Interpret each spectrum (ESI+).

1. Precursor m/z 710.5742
219.173;20 "C15H23O+" | 301.160;17 "C22H21O+" | 337.273;158 "C21H37O3+" | 339.273;35 | 339.301;22 |
363.295;23 | 365.308;20 "C26H39N+•" | 387.286;61 | 389.303;38 | 411.299;26 "C23H41NO5+•" |
413.294;19 "C26H39NO3+•" | 413.308;36 | 437.323;20 | 439.304;17 | 483.365;28 |
504.357;19 | 507.355;21 | 549.483;40 | 549.502;15 "C39H65O+ loss of C6H11NO4" | 665.455;78 |
665.474;15 | 665.542;21 | 669.227;46 | 669.257;16 | 675.536;143 "C45H71O4+ loss of H2O + NH3" |
693.547;161 "C45H73O5+ loss of NH3" | 708.270;32 | 710.570;1000 "C45H76NO5+ (precursor)"
-> Fragments are those of a diacylglycerol. Mass fits DG 42:8, C45H72O5, as [M+NH4]+. RT 450 s.

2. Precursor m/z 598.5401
299.256;128 | 311.256;28 | 313.273;221 "C19H37O3+" | 325.272;163 "C20H37O3+" | 325.290;24 |
327.292;63 | 339.288;163 "C21H39O3+" | 563.501;1000 "C36H67O4+ loss of H2O + NH3" | 581.508;133 | 598.539;309 "C36H72NO5+ (precursor)"
-> diacylglycerol; DG 33:1; C36H68O5; [M+NH4]+. RT 464 s.

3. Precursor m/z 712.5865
135.114;11 | 147.123;9 | 201.167;11 | 241.185;12 | 255.211;21 "C19H27+" |
265.253;13 "C18H33O+" | 321.259;26 "C24H33+" | 337.262;11 | 339.288;240 | 387.290;15 "C25H39O3+" |
413.305;84 "C27H41O3+" | 414.268;14 | 439.314;13 | 439.340;48 "C26H47O5+" | 439.358;21 "C30H47O2+" |
453.354;40 | 467.375;59 "C28H51O5+" | 495.430;17 | 523.474;47 "C33H63O4+ loss of C12H15NO" | 537.496;50 |
551.485;15 "C38H63O2+ loss of C7H15NO3" | 551.509;19 | 652.487;11 | 652.523;26 | 677.550;96 "C45H73O4+ loss of H2O + NH3" |
677.600;14 | 695.558;214 "C45H75O5+ loss of NH3" | 712.588;1000 "C45H78NO5+ (precursor)"
-> Level 3: DG 18:1_24:6 | C45H74O5 | [M+NH4]+. Double-bond positions are not determined. RT 471 s.

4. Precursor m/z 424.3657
57.074;49 | 88.115;64 | 89.060;150 | 102.128;36 | 133.089;214 |
177.113;86 | 195.125;45 | 222.811;21 | 222.922;32 | 227.202;81 |
239.148;982 "C10H23O6+ loss of C12H27N" | 295.108;37 | 323.225;65 | 325.277;104 | 337.231;53 |
370.207;55 | 382.212;42 | 407.300;87 | 407.335;529 "C22H47O6+ loss of NH3" | 424.363;1000 "C22H50NO6+ (precursor)"
-> Composition C22H50NO6+; not identified further. Class: Organooxygen compounds. RT 473 s.

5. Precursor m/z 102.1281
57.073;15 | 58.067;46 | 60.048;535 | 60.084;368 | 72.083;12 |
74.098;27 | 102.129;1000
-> Unknown. RT 476 s.

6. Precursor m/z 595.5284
59.064;29 | 135.114;41 | 210.121;26 | 237.240;48 | 265.266;36 |
265.276;54 | 313.276;254 "C19H37O3+" | 339.288;179 "C21H39O3+" | 341.299;25 | 369.363;26 |
370.344;109 | 488.470;39 | 547.558;42 | 563.509;21 | 577.519;1000 "C37H69O4+ loss of H2O" |
577.569;240 | 578.466;21 | 578.597;41 | 595.525;329 "C37H71O5+ (precursor)"
-> Ion C37H71O5+, likely [M+H]+ of C37H70O5; structure open. Class: Glycerolipids. RT 480 s.

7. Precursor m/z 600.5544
89.061;39 | 133.085;76 | 177.112;63 | 221.140;33 | 299.256;118 |
313.273;280 "C19H37O3+" | 327.198;25 | 327.287;319 | 341.302;112 | 383.310;99 |
415.253;310 | 439.378;68 | 563.736;22 | 565.515;1000 | 583.434;87 |
583.525;62 | 600.553;333 "C36H74NO5+ (precursor)"
-> Level 3: DG 33:0 | C36H70O5 | [M+NH4]+. RT 487 s.

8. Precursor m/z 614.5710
313.273;341 "C19H37O3+" | 327.289;100 "C20H39O3+" | 341.305;333 "C21H41O3+" | 579.533;1000 "C37H71O4+ loss of H2O + NH3" | 597.543;62 "C37H73O5+ loss of NH3" |
614.570;327 "C37H76NO5+ (precursor)"
-> diacylglycerol; DG 16:0_18:0; C37H72O5; [M+NH4]+. RT 502 s.

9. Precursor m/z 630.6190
100.113;5 | 250.255;11 | 252.271;21 | 262.252;117 "C18H32N+" | 264.269;177 "C18H34N+" |
280.260;19 | 282.275;29 | 595.559;12 | 600.616;22 | 612.609;70 "C42H78NO+ loss of H2O" |
613.444;9 | 630.617;1000 "C42H80NO2+ (precursor)"
-> The ion is best explained as C42H80NO2+. RT 509 s.

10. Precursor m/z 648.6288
252.269;23 | 262.254;180 "C18H32N+" | 264.269;219 "C18H34N+" | 280.264;24 | 282.280;32 |
600.606;29 | 612.607;112 "C42H78NO+ loss of 2 H2O" | 630.619;1000 "C42H80NO2+ loss of H2O" | 648.629;299 "C42H82NO3+ (precursor)"
-> Composition C42H82NO3+; not identified further. Class: Sphingolipids. RT 509 s.

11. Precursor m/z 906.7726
184.071;9 | 259.206;6 "C18H27O+" | 277.215;15 "C18H29O2+" | 313.273;7 "C19H37O3+" | 351.255;7 "C21H35O4+" |
467.372;17 "C28H51O5+" | 493.386;23 "C37H49+" | 507.403;19 "C31H55O5+" | 531.394;8 | 533.422;15 "C33H57O5+" |
575.518;6 | 577.518;131 "C37H69O4+" | 587.463;8 | 589.481;84 "C37H65O5+" | 607.484;16 "C36H65NO6+•" |
607.510;6 | 615.496;115 | 633.510;31 "C39H69O6+" | 747.609;38 | 771.644;6 |
821.707;11 "C54H93O5+ loss of CH11NO3" | 837.679;12 | 846.573;29 | 853.720;31 | 853.758;9 |
871.736;138 "C55H99O7+ loss of H2O + NH3" | 889.719;55 | 906.766;1000 "C55H104NO8+ (precursor)"
-> Formula only (level 4): ion C55H104NO8+; adduct uncertain. RT 529 s.

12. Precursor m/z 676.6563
262.253;44 "C18H32N+" | 264.268;237 "C18H34N+" | 282.278;41 "C18H36NO+" | 640.639;105 "C44H82NO+ loss of 2 H2O" | 658.649;1000 "C44H84NO2+ loss of H2O" |
676.651;442
-> Composition C44H86NO3+; not identified further. Class: Sphingolipids. RT 535 s.

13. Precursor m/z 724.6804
313.277;54 | 339.290;325 "C21H39O3+" | 425.398;429 "C27H53O3+" | 451.414;92 "C29H55O3+" | 664.453;22 |
689.641;1000 "C45H85O4+ loss of H2O + NH3" | 689.701;24 | 707.668;44 | 724.674;705 "C45H90NO5+ (precursor)"
-> diacylglycerol; DG 18:1_24:0; C45H86O5; [M+NH4]+. RT 576 s.

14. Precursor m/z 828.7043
184.075;13 | 337.276;10 "C21H37O3+" | 507.450;14 | 531.441;113 "C34H59O4+" | 533.456;75 "C34H61O4+" |
535.477;11 | 545.460;16 "C35H61O4+" | 547.470;24 "C35H63O4+" | 557.462;30 | 561.487;28 "C36H65O4+" |
563.514;14 | 569.458;30 "C37H61O4+" | 571.470;34 "C37H63O4+" | 573.470;9 | 575.508;13 |
583.472;17 "C38H63O4+" | 597.502;13 | 599.503;105 "C39H67O4+" | 645.483;23 | 768.608;11 |
769.461;28 | 769.498;8 | 793.666;11 | 793.705;15 | 810.762;12 |
811.648;16 | 811.677;56 | 828.705;1000 "C52H94NO6+ (precursor)"
-> triacylglycerol; TG 49:5; C52H90O6; [M+NH4]+. RT 576 s.

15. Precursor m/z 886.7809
88.113;23 | 575.502;1000 "C37H67O4+" | 577.516;190 "C37H69O4+" | 613.484;45 | 869.719;209
-> Ion C56H104NO6+, likely [M+NH4]+ of C56H100O6; structure open. Class: Glycerolipids. RT 585 s.

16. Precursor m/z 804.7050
261.222;6 "C18H29O+" | 311.255;10 | 413.267;25 "C26H37O4+" | 414.268;26 | 505.426;31 "C32H57O4+" |
507.439;98 "C32H59O4+" | 509.454;93 "C32H61O4+" | 519.437;15 | 521.455;28 "C33H61O4+" | 531.440;54 "C34H59O4+" |
533.455;70 "C34H61O4+" | 535.472;20 "C34H63O4+" | 537.480;7 | 545.455;78 "C35H61O4+" | 547.470;131 "C35H63O4+" |
549.485;20 "C35H65O4+" | 559.469;115 | 561.487;47 "C36H65O4+" | 573.484;31 | 575.500;73 |
587.499;16 | 589.507;6 | 601.516;8 "C39H69O4+" | 603.538;8 "C39H71O4+" | 744.610;9 |
769.667;12 "C50H89O5+ loss of H2O + NH3" | 787.674;49 | 804.704;1000 "C50H94NO6+ (precursor)"
-> Composition C50H94NO6+; not identified further. Class: Glycerolipids. RT 586 s.

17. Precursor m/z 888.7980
88.113;219 | 575.501;388 "C37H67O4+" | 577.516;1000 "C37H69O4+" | 601.519;36 | 603.533;57 "C39H71O4+" |
615.495;56 | 871.729;331
-> Composition C56H106NO6+; not identified further. RT 595 s.

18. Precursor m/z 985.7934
59.063;18 | 651.525;16 | 652.519;17 | 900.708;683 "C58H94NO6+ loss of C5H11N" | 903.721;23 |
925.678;39 | 925.720;98 "C60H95NO6+•" | 926.730;28 | 927.726;86 | 985.793;1000 "C63H105N2O6+ (precursor)"
-> Composition C63H105N2O6+; not identified further. This ion alone may not settle the call. RT 598 s.

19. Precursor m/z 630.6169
250.256;10 | 252.268;19 "C17H34N+" | 262.252;128 "C18H32N+" | 264.269;224 "C18H34N+" | 280.263;14 "C18H34NO+" |
282.280;35 "C18H36NO+" | 600.605;17 "C41H78NO+ loss of CH2O" | 612.604;77 | 630.617;1000 "C42H80NO2+ (precursor)"
-> Fragments are those of a ceramide. Mass fits Cer 42:2;O2, C42H81NO3, as [M+H-H2O]+. RT 617 s.

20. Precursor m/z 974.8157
116.145;6 | 203.180;10 "C15H23+" | 269.227;10 "C20H29+" | 287.236;12 "C20H31O+" | 311.235;7 "C22H31O+" |
313.253;7 "C22H33O+" | 339.290;5 | 341.305;15 "C21H41O3+" | 387.291;8 "C25H39O3+" | 625.518;11 "C41H69O4+" |
627.532;64 "C41H71O4+" | 629.548;144 "C41H73O4+" | 647.504;17 "C43H67O4+" | 649.514;10 | 651.532;12 "C43H71O4+" |
653.549;127 "C43H73O4+" | 655.560;9 | 673.517;53 "C45H69O4+" | 675.537;12 "C45H71O4+" | 677.555;12 "C45H73O4+" |
701.559;6 | 939.784;8 "C63H103O5+ loss of H2O + NH3" | 957.788;77 "C63H105O6+ loss of NH3" | 974.812;1000 "C63H108NO6+ (precursor)"
-> triacylglycerol; TG 60:9; C63H104O6; [M+NH4]+. RT 621 s.

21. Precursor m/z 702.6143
147.117;22 | 161.133;25 | 369.349;82 | 381.350;175 "C28H45+" | 383.367;1000 "C28H47+" |
702.617;412 "C48H80NO2+ (precursor)"
-> Composition C48H80NO2+; not identified further. RT 630 s.

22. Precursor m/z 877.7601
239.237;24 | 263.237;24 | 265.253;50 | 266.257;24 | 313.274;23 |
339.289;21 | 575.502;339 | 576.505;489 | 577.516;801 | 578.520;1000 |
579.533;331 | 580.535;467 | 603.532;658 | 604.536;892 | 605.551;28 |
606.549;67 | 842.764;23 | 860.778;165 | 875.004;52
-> No confident match or formula. RT 636 s.

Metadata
Source: Rattus norvegicus
Sex: Female
Method: RP LC-QTOF
Strain: low responder to training (LRT)
Material: plasma
Treatment: untrained control
Time: 106 week of age
Title: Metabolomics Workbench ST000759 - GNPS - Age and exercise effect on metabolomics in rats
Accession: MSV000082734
